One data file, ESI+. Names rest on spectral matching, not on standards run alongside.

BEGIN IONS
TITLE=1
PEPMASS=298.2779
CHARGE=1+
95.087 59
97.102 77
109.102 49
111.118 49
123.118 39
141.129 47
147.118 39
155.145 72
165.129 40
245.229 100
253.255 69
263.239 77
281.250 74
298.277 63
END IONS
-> Composition C18H36NO2+; not identified further. Likely class: Fatty Acyls. (p = 1.00). tR 82 s.
Peak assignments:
95.087 C7H11+
97.102 C7H13+
109.102 C8H13+
111.118 C8H15+
123.118 C9H15+
141.129 C9H17O+
147.118 C11H15+
155.145 C10H19O+
245.229 C18H29+
253.255 C17H33O+
263.239 C18H31O+
281.250 C18H33O2+
298.277 C18H36NO2+ precursor

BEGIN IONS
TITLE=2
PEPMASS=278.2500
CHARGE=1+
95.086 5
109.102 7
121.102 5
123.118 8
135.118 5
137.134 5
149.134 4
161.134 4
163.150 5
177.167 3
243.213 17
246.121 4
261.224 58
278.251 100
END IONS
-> Composition C18H32NO+; not identified further. (p = 0.99). tR 290 s.
Peak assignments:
95.086 C7H11+
109.102 C8H13+
121.102 C9H13+
123.118 C9H15+
135.118 C10H15+
137.134 C10H17+
149.134 C11H17+
161.134 C12H17+
163.150 C12H19+
243.213 C18H27+
261.224 C18H29O+
278.251 C18H32NO+ precursor

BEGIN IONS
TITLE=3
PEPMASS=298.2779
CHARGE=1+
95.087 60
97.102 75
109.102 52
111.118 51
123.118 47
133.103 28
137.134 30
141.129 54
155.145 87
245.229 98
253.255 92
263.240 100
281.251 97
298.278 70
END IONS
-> Composition C18H36NO2+; not identified further. (p = 0.98). tR 321 s.
Peak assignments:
95.087 C7H11+
97.102 C7H13+
109.102 C8H13+
111.118 C8H15+
123.118 C9H15+
133.103 C10H13+
137.134 C10H17+
141.129 C9H17O+
155.145 C10H19O+
245.229 C18H29+
253.255 C17H33O+
263.240 C18H31O+
281.251 C18H33O2+
298.278 C18H36NO2+ precursor

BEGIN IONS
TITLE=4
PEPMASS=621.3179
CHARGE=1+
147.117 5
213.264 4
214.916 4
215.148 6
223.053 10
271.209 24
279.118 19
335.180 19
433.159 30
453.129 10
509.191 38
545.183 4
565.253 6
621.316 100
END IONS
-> C33H51O7P2+; most likely C33H50O7P2 as [M+H]+. No structure assigned. Likely class: Benzene and substituted derivatives. (p = 0.91). tR 359 s.
Candidates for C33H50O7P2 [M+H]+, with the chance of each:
CC(C)(C)c1ccc(OP2OCC3(CO2)COP(=O)(Oc2ccc(C(C)(C)C)cc2C(C)(C)C)OC3)c(C(C)(C)C)c1 (0.30)
CC(C)(C)c1ccc(OP2(=O)OCC3(CO2)COP(=O)(c2ccc(C(C)(C)C)cc2C(C)(C)C)OC3)c(C(C)(C)C)c1 (in silico) (0.04)
none of these (0.66)
Peak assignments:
223.053 C11H12O3P+
271.209 C19H27O+
335.180 C19H28O3P+
433.159 C19H31O7P2+
453.129 C21H27O7P2+
509.191 C25H35O7P2+
565.253 C29H43O7P2+
621.316 C33H51O7P2+ precursor

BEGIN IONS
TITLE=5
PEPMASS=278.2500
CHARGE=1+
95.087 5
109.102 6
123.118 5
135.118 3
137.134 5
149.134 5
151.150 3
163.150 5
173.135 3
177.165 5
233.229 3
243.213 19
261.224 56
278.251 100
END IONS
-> Composition C18H32NO+; not identified further. (p = 0.99). tR 375 s.
Peak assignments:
95.087 C7H11+
109.102 C8H13+
123.118 C9H15+
135.118 C10H15+
137.134 C10H17+
149.134 C11H17+
151.150 C11H19+
163.150 C12H19+
177.165 C13H21+
233.229 C17H29+
243.213 C18H27+
261.224 C18H29O+
278.251 C18H32NO+ precursor

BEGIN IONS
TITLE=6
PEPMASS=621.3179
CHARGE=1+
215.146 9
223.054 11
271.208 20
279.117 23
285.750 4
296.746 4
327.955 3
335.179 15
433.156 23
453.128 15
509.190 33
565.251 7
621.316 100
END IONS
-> C33H51O7P2+; most likely C33H50O7P2 as [M+H]+. No structure assigned. (p = 0.94). tR 424 s.
Candidates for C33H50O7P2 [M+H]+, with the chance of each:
CC(C)(C)c1ccc(OP2OCC3(CO2)COP(=O)(Oc2ccc(C(C)(C)C)cc2C(C)(C)C)OC3)c(C(C)(C)C)c1 (0.30)
CC(C)(C)c1ccc(OP2(=O)OCC3(CO2)COP(=O)(c2ccc(C(C)(C)C)cc2C(C)(C)C)OC3)c(C(C)(C)C)c1 (in silico) (0.04)
none of these (0.66)
Peak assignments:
215.146 C15H19O+
223.054 C11H12O3P+
271.208 C19H27O+
279.117 C15H20O3P+
433.156 C19H31O7P2+
453.128 C21H27O7P2+
509.190 C25H35O7P2+
565.251 C29H43O7P2+
621.316 C33H51O7P2+ precursor

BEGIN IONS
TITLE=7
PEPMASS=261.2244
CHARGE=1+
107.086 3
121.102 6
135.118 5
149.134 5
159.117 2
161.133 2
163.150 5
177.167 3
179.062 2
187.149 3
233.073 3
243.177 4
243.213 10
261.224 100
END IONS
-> Composition C18H29O+; not identified further. (p = 1.00). tR 467 s.
Peak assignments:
107.086 C8H11+
121.102 C9H13+
135.118 C10H15+
149.134 C11H17+
161.133 C12H17+
163.150 C12H19+
187.149 C14H19+
243.213 C18H27+
261.224 C18H29O+ precursor

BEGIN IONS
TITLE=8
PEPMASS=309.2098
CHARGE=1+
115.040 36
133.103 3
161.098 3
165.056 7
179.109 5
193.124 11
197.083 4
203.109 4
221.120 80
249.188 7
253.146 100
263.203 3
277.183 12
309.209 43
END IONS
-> C18H29O4+; most likely C18H28O4 as [M+H]+. No structure assigned. (p = 0.95). tR 490 s.
Peak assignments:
115.040 C5H7O3+
165.056 C9H9O3+
179.109 C11H15O2+
193.124 C12H17O2+
221.120 C13H17O3+
249.188 C16H25O2+
253.146 C14H21O4+
277.183 C17H25O3+
309.209 C18H29O4+ precursor

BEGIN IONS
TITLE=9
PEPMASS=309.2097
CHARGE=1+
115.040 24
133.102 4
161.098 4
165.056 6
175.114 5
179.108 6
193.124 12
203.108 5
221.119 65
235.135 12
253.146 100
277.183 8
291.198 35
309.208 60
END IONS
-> Composition C18H29O4+; not identified further. (p = 0.99). tR 560 s.
Peak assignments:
115.040 C5H7O3+
133.102 C10H13+
161.098 C11H13O+
165.056 C9H9O3+
175.114 C12H15O+
179.108 C11H15O2+
193.124 C12H17O2+
221.119 C13H17O3+
235.135 C14H19O3+
253.146 C14H21O4+
277.183 C17H25O3+
291.198 C18H27O3+
309.208 C18H29O4+ precursor

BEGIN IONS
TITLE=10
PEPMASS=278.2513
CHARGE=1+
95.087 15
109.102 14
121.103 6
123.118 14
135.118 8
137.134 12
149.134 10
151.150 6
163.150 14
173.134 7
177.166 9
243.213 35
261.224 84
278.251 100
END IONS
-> Composition C18H32NO+; not identified further. (p = 0.98). tR 572 s.
Peak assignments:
95.087 C7H11+
109.102 C8H13+
121.103 C9H13+
123.118 C9H15+
135.118 C10H15+
137.134 C10H17+
149.134 C11H17+
151.150 C11H19+
163.150 C12H19+
177.166 C13H21+
243.213 C18H27+
261.224 C18H29O+
278.251 C18H32NO+ precursor

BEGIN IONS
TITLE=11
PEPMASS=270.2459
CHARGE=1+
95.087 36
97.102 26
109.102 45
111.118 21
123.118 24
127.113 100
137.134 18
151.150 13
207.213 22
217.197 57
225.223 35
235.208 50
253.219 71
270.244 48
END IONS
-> Composition C16H32NO2+; not identified further. (p = 0.99). tR 593 s.
Peak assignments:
95.087 C7H11+
97.102 C7H13+
109.102 C8H13+
111.118 C8H15+
123.118 C9H15+
127.113 C8H15O+
137.134 C10H17+
151.150 C11H19+
207.213 C15H27+
217.197 C16H25+
225.223 C15H29O+
235.208 C16H27O+
253.219 C16H29O2+
270.244 C16H32NO2+ precursor

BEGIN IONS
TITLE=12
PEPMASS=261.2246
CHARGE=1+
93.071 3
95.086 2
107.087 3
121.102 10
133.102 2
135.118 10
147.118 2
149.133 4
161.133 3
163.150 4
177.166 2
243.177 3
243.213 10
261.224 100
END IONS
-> Composition C18H29O+; not identified further. (p = 1.00). tR 620 s.
Peak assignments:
93.071 C7H9+
95.086 C7H11+
107.087 C8H11+
121.102 C9H13+
133.102 C10H13+
135.118 C10H15+
147.118 C11H15+
149.133 C11H17+
161.133 C12H17+
163.150 C12H19+
177.166 C13H21+
243.213 C18H27+
261.224 C18H29O+ precursor

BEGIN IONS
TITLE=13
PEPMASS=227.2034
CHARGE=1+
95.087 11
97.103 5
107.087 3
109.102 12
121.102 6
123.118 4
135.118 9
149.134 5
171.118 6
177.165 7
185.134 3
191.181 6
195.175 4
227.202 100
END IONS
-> Composition C14H27O2+; not identified further. (p = 0.92). tR 638 s.
Peak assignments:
95.087 C7H11+
97.103 C7H13+
107.087 C8H11+
109.102 C8H13+
121.102 C9H13+
123.118 C9H15+
149.134 C11H17+
177.165 C13H21+
191.181 C14H23+
195.175 C13H23O+
227.202 C14H27O2+ precursor

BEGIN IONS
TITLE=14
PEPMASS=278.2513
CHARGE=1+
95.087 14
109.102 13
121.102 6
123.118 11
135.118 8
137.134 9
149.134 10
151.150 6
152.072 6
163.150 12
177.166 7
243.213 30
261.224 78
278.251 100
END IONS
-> Composition C18H32NO+; not identified further. (p = 0.98). tR 663 s.
Peak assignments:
95.087 C7H11+
109.102 C8H13+
121.102 C9H13+
123.118 C9H15+
135.118 C10H15+
137.134 C10H17+
149.134 C11H17+
151.150 C11H19+
163.150 C12H19+
177.166 C13H21+
243.213 C18H27+
261.224 C18H29O+
278.251 C18H32NO+ precursor

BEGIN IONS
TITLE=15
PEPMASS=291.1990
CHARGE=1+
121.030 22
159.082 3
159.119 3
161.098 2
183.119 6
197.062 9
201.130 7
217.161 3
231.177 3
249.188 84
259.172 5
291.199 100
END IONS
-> Composition C18H27O3+; not identified further. (p = 1.00). tR 665 s.
Peak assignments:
121.030 C7H5O2+
201.130 C14H17O+
249.188 C16H25O2+
259.172 C17H23O2+
291.199 C18H27O3+ precursor

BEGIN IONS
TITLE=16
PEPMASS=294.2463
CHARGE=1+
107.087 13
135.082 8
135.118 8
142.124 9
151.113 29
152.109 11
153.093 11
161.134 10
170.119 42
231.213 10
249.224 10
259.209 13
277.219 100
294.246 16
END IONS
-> Composition C18H32NO2+; not identified further. (p = 0.98). tR 688 s.
Peak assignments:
107.087 C8H11+
135.082 C9H11O+
135.118 C10H15+
142.124 C8H16NO+
151.113 C10H15O+
152.109 C9H14NO+
153.093 C9H13O2+
161.134 C12H17+
170.119 C9H16NO2+
231.213 C17H27+
249.224 C17H29O+
259.209 C18H27O+
277.219 C18H29O2+
294.246 C18H32NO2+ precursor

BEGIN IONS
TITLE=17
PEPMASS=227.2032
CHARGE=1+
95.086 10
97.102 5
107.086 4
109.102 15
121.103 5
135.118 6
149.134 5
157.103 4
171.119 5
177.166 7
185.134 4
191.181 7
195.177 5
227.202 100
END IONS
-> Composition C14H27O2+; not identified further. (p = 0.92). tR 702 s.
Peak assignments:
95.086 C7H11+
97.102 C7H13+
107.086 C8H11+
109.102 C8H13+
121.103 C9H13+
149.134 C11H17+
177.166 C13H21+
191.181 C14H23+
195.177 C13H23O+
227.202 C14H27O2+ precursor

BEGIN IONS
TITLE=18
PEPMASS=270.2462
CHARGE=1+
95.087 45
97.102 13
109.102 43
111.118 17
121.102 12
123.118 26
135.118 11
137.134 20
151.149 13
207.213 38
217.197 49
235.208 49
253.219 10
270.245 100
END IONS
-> Composition C16H32NO2+; not identified further. (p = 0.99). tR 734 s.
Peak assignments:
95.087 C7H11+
97.102 C7H13+
109.102 C8H13+
111.118 C8H15+
121.102 C9H13+
123.118 C9H15+
135.118 C10H15+
137.134 C10H17+
151.149 C11H19+
207.213 C15H27+
217.197 C16H25+
235.208 C16H27O+
253.219 C16H29O2+
270.245 C16H32NO2+ precursor

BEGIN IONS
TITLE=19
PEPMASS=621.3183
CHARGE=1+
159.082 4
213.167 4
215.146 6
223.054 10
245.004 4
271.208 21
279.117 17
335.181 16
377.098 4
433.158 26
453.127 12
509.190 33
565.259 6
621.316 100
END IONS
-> C33H51O7P2+; most likely C33H50O7P2 as [M+H]+. No structure assigned. Likely class: Benzene and substituted derivatives. (p = 0.93). tR 736 s.
Candidates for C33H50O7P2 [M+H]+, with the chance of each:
CC(C)(C)c1ccc(OP2OCC3(CO2)COP(=O)(Oc2ccc(C(C)(C)C)cc2C(C)(C)C)OC3)c(C(C)(C)C)c1 (0.30)
CC(C)(C)c1ccc(OP2(=O)OCC3(CO2)COP(=O)(c2ccc(C(C)(C)C)cc2C(C)(C)C)OC3)c(C(C)(C)C)c1 (in silico) (0.04)
none of these (0.66)
Peak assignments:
159.082 C11H11O+
215.146 C15H19O+
223.054 C11H12O3P+
271.208 C19H27O+
279.117 C15H20O3P+
335.181 C19H28O3P+
433.158 C19H31O7P2+
453.127 C21H27O7P2+
509.190 C25H35O7P2+
621.316 C33H51O7P2+ precursor

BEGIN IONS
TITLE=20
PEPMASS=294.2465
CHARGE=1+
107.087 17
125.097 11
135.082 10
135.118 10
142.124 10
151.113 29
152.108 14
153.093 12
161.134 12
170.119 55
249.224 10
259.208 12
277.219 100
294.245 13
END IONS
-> Composition C18H32NO2+; not identified further. (p = 0.98). tR 750 s.
Peak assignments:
107.087 C8H11+
125.097 C8H13O+
135.082 C9H11O+
135.118 C10H15+
142.124 C8H16NO+
151.113 C10H15O+
152.108 C9H14NO+
153.093 C9H13O2+
161.134 C12H17+
170.119 C9H16NO2+
249.224 C17H29O+
259.208 C18H27O+
277.219 C18H29O2+
294.245 C18H32NO2+ precursor

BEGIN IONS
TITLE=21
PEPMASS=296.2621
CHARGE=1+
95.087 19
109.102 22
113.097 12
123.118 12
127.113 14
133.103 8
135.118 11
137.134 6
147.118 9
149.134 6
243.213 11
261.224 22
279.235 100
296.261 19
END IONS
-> Composition C18H34NO2+; not identified further. (p = 1.00). tR 804 s.
Peak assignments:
95.087 C7H11+
109.102 C8H13+
113.097 C7H13O+
123.118 C9H15+
127.113 C8H15O+
133.103 C10H13+
135.118 C10H15+
137.134 C10H17+
147.118 C11H15+
149.134 C11H17+
243.213 C18H27+
261.224 C18H29O+
279.235 C18H31O2+
296.261 C18H34NO2+ precursor

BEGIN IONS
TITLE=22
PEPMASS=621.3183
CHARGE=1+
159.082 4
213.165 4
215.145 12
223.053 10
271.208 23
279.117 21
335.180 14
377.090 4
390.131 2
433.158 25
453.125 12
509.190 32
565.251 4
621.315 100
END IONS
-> C33H51O7P2+; most likely C33H50O7P2 as [M+H]+. No structure assigned. Likely class: Benzene and substituted derivatives. (p = 0.94). tR 808 s.
Candidates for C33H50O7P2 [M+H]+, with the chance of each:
CC(C)(C)c1ccc(OP2OCC3(CO2)COP(=O)(Oc2ccc(C(C)(C)C)cc2C(C)(C)C)OC3)c(C(C)(C)C)c1 (0.30)
CC(C)(C)c1ccc(OP2(=O)OCC3(CO2)COP(=O)(c2ccc(C(C)(C)C)cc2C(C)(C)C)OC3)c(C(C)(C)C)c1 (in silico) (0.04)
none of these (0.66)
Peak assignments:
159.082 C11H11O+
213.165 C16H21+
215.145 C15H19O+
223.053 C11H12O3P+
271.208 C19H27O+
279.117 C15H20O3P+
433.158 C19H31O7P2+
509.190 C25H35O7P2+
565.251 C29H43O7P2+
621.315 C33H51O7P2+ precursor

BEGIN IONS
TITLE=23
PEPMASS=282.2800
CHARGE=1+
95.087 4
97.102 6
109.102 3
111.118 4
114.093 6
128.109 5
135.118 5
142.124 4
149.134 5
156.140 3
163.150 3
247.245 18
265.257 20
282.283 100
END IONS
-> [M+H]+ of FA 18:1 amide, C18H35NO; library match, given at the level the spectrum supports. Belongs to fatty acid amide. tR 817 s.
Peak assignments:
95.087 C7H11+
97.102 C7H13+
109.102 C8H13+
111.118 C8H15+
114.093 C6H12NO+
128.109 C7H14NO+
135.118 C10H15+
142.124 C8H16NO+
149.134 C11H17+
156.140 C9H18NO+
247.245 C18H31+
265.257 C18H33O+
282.283 C18H36NO+ precursor

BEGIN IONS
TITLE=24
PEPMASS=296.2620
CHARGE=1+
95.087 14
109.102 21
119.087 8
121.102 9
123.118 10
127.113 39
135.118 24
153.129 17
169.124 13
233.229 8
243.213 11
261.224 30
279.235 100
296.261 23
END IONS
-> Composition C18H34NO2+; not identified further. (p = 0.98). tR 866 s.
Peak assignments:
95.087 C7H11+
109.102 C8H13+
119.087 C9H11+
121.102 C9H13+
123.118 C9H15+
127.113 C8H15O+
135.118 C10H15+
153.129 C10H17O+
169.124 C10H17O2+
233.229 C17H29+
243.213 C18H27+
261.224 C18H29O+
279.235 C18H31O2+
296.261 C18H34NO2+ precursor

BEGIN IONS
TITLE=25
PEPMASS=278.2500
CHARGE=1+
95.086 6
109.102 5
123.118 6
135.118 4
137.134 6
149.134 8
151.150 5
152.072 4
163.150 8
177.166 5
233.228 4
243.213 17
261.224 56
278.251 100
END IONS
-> Composition C18H32NO+; not identified further. (p = 0.98). tR 874 s.
Peak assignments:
95.086 C7H11+
109.102 C8H13+
123.118 C9H15+
135.118 C10H15+
137.134 C10H17+
149.134 C11H17+
151.150 C11H19+
163.150 C12H19+
177.166 C13H21+
233.228 C17H29+
243.213 C18H27+
261.224 C18H29O+
278.251 C18H32NO+ precursor

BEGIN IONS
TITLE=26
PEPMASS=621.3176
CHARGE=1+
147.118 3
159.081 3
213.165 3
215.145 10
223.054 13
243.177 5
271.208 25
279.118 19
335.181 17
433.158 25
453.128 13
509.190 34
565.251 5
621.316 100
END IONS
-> C33H51O7P2+; most likely C33H50O7P2 as [M+H]+. No structure assigned. Likely class: Benzene and substituted derivatives. (p = 0.94). tR 878 s.
Candidates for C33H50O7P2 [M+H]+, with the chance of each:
CC(C)(C)c1ccc(OP2OCC3(CO2)COP(=O)(Oc2ccc(C(C)(C)C)cc2C(C)(C)C)OC3)c(C(C)(C)C)c1 (0.30)
CC(C)(C)c1ccc(OP2(=O)OCC3(CO2)COP(=O)(c2ccc(C(C)(C)C)cc2C(C)(C)C)OC3)c(C(C)(C)C)c1 (in silico) (0.04)
none of these (0.66)
Peak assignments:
147.118 C11H15+
159.081 C11H11O+
215.145 C15H19O+
223.054 C11H12O3P+
243.177 C17H23O+
271.208 C19H27O+
279.118 C15H20O3P+
433.158 C19H31O7P2+
453.128 C21H27O7P2+
509.190 C25H35O7P2+
565.251 C29H43O7P2+
621.316 C33H51O7P2+ precursor

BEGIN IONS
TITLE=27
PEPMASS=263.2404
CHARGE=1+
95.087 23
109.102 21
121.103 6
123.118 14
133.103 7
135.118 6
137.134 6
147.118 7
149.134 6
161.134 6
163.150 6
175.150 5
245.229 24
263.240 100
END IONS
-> Composition C18H31O+; not identified further. Likely class: Fatty Acyls. (p = 1.00). tR 915 s.
Peak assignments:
95.087 C7H11+
109.102 C8H13+
121.103 C9H13+
123.118 C9H15+
133.103 C10H13+
135.118 C10H15+
137.134 C10H17+
147.118 C11H15+
149.134 C11H17+
161.134 C12H17+
163.150 C12H19+
175.150 C13H19+
245.229 C18H29+
263.240 C18H31O+ precursor

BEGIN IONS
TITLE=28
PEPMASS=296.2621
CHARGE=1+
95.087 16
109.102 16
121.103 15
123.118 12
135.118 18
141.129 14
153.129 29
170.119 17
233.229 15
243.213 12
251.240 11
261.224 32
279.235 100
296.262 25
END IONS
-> Composition C18H34NO2+; not identified further. (p = 0.99). tR 927 s.
Peak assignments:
95.087 C7H11+
109.102 C8H13+
121.103 C9H13+
123.118 C9H15+
135.118 C10H15+
141.129 C9H17O+
153.129 C10H17O+
170.119 C9H16NO2+
233.229 C17H29+
243.213 C18H27+
251.240 C17H31O+
261.224 C18H29O+
279.235 C18H31O2+
296.262 C18H34NO2+ precursor

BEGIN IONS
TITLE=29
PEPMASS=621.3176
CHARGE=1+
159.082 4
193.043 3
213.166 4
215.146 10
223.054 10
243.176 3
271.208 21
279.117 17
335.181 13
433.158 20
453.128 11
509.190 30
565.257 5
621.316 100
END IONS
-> C33H51O7P2+; most likely C33H50O7P2 as [M+H]+. No structure assigned. Likely class: Benzene and substituted derivatives. (p = 0.95). tR 943 s.
Candidates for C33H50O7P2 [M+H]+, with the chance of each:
CC(C)(C)c1ccc(OP2OCC3(CO2)COP(=O)(Oc2ccc(C(C)(C)C)cc2C(C)(C)C)OC3)c(C(C)(C)C)c1 (0.30)
CC(C)(C)c1ccc(OP2(=O)OCC3(CO2)COP(=O)(c2ccc(C(C)(C)C)cc2C(C)(C)C)OC3)c(C(C)(C)C)c1 (in silico) (0.04)
none of these (0.66)
Peak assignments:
159.082 C11H11O+
213.166 C16H21+
215.146 C15H19O+
223.054 C11H12O3P+
243.176 C17H23O+
271.208 C19H27O+
279.117 C15H20O3P+
335.181 C19H28O3P+
433.158 C19H31O7P2+
453.128 C21H27O7P2+
509.190 C25H35O7P2+
621.316 C33H51O7P2+ precursor

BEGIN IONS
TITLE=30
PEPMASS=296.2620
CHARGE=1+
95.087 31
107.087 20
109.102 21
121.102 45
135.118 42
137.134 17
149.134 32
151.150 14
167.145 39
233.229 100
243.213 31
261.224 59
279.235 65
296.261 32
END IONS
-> Composition C18H34NO2+; not identified further. (p = 1.00). tR 989 s.
Peak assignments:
95.087 C7H11+
107.087 C8H11+
109.102 C8H13+
121.102 C9H13+
135.118 C10H15+
137.134 C10H17+
149.134 C11H17+
151.150 C11H19+
167.145 C11H19O+
233.229 C17H29+
243.213 C18H27+
261.224 C18H29O+
279.235 C18H31O2+
296.261 C18H34NO2+ precursor

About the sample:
Source: Mus musculus
Mass spectrometer: LTQ Orbitrap Velos
Preparation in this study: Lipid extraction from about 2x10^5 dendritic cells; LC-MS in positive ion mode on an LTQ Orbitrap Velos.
This injection: method: lipidomics, positive mode, LTQ Orbitrap Velos; treatment: West Nile virus wild type (WNV-NY); material: dendritic cells; time: 4 h
Project: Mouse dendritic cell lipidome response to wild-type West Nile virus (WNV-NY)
